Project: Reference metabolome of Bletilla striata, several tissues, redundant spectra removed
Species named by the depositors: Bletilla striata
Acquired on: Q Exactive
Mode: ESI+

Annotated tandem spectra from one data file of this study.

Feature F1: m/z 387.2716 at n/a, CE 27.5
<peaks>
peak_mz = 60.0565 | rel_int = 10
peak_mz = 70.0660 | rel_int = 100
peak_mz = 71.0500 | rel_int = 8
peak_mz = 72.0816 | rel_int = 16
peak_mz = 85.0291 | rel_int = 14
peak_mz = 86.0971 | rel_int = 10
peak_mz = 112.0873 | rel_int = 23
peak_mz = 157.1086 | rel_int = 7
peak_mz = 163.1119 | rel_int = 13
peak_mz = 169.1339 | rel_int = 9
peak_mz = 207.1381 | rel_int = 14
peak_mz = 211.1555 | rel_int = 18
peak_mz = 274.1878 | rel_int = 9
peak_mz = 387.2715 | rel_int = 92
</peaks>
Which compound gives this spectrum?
Likely formula C17H34N6O4 ([M+H]+, ion C17H35N6O4+).
Structure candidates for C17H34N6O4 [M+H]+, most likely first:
  Arg-Val-Ile, CCC(C)C(NC(=O)C(NC(=O)C(N)CCCN=C(N)N)C(C)C)C(=O)O (0.17)
  Arg-Val-Leu, CC(C)CC(NC(=O)C(NC(=O)C(N)CCCN=C(N)N)C(C)C)C(=O)O (0.05)
  something else (0.78)
Peaks:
  70.0660: C4H8N+
  71.0500: C4H7O+
  72.0816: C4H10N+
  85.0291: C4H5O2+
  86.0971: C5H12N+
  112.0873: C5H10N3+
  157.1086: C6H13N4O+
  163.1119: C11H15O+
  169.1339: C9H17N2O+
  207.1381: C13H19O2+
  211.1555: C10H19N4O+
  274.1878: C11H24N5O3+
  387.2715: C17H35N6O4+ (precursor)

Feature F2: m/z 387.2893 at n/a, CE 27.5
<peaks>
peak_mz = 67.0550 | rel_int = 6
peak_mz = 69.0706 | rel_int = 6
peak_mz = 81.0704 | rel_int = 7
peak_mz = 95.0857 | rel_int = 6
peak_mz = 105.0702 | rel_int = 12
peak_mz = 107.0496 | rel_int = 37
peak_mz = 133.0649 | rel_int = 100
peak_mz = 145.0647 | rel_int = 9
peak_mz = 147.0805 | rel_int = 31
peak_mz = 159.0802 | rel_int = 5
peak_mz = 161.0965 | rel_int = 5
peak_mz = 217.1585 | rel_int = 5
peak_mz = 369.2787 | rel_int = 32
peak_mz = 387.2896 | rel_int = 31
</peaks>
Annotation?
Ion formula C25H39O3+; adduct and structure open.
Peaks:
  67.0550: C5H7+
  69.0706: C5H9+
  81.0704: C6H9+
  95.0857: C7H11+
  105.0702: C8H9+
  107.0496: C7H7O+
  133.0649: C9H9O+
  145.0647: C10H9O+
  147.0805: C10H11O+
  159.0802: C11H11O+
  161.0965: C11H13O+
  217.1585: C15H21O+
  387.2896: C25H39O3+ (precursor)

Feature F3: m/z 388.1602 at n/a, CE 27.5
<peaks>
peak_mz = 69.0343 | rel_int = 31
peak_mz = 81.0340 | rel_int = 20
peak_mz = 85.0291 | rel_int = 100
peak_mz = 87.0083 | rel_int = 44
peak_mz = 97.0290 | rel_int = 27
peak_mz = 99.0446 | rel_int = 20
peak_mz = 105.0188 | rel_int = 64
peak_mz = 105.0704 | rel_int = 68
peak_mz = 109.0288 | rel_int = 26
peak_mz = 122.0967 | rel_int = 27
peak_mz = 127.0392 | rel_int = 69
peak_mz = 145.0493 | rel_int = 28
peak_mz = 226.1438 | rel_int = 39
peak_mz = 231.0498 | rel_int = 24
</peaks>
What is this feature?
Ion formula C17H26NO9+; adduct and structure open. Likely class: Organooxygen compounds.
Peaks:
  69.0343: C4H5O+
  81.0340: C5H5O+
  85.0291: C4H5O2+
  87.0083: C3H3O3+
  97.0290: C5H5O2+
  99.0446: C5H7O2+
  105.0188: C3H5O4+
  105.0704: C8H9+
  109.0288: C6H5O2+
  127.0392: C6H7O3+
  145.0493: C6H9O4+
  226.1438: C12H20NO3+
  231.0498: C9H11O7+

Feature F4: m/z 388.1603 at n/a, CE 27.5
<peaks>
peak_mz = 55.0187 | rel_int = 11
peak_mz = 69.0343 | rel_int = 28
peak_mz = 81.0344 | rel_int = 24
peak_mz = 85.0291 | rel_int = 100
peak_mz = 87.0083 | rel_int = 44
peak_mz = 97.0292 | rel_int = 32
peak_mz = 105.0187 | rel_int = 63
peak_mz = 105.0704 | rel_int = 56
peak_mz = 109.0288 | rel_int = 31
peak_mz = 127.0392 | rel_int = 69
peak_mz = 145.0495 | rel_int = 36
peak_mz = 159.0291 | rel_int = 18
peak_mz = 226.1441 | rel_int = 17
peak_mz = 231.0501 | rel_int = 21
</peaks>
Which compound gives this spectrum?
Ion formula C17H26NO9+; adduct and structure open.
Peaks:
  55.0187: C3H3O+
  69.0343: C4H5O+
  81.0344: C5H5O+
  85.0291: C4H5O2+
  87.0083: C3H3O3+
  97.0292: C5H5O2+
  105.0187: C3H5O4+
  105.0704: C8H9+
  109.0288: C6H5O2+
  127.0392: C6H7O3+
  145.0495: C6H9O4+
  159.0291: C6H7O5+
  226.1441: C12H20NO3+
  231.0501: C9H11O7+

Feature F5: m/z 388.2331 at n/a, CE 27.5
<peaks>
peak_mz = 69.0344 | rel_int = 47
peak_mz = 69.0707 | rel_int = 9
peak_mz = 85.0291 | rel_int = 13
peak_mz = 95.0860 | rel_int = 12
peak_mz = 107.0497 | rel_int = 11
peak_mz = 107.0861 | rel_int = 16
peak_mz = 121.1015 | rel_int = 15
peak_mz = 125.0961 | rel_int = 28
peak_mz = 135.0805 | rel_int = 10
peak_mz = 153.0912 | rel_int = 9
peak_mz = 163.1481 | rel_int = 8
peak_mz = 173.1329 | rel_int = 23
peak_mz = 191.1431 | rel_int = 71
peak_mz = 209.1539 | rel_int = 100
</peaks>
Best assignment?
Likely formula C19H30O7 ([M+NH4]+, ion C19H34NO7+).
Peaks:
  69.0344: C4H5O+
  69.0707: C5H9+
  85.0291: C4H5O2+
  95.0860: C7H11+
  107.0497: C7H7O+
  107.0861: C8H11+
  121.1015: C9H13+
  125.0961: C8H13O+
  135.0805: C9H11O+
  153.0912: C9H13O2+
  163.1481: C12H19+
  173.1329: C13H17+
  191.1431: C13H19O+
  209.1539: C13H21O2+
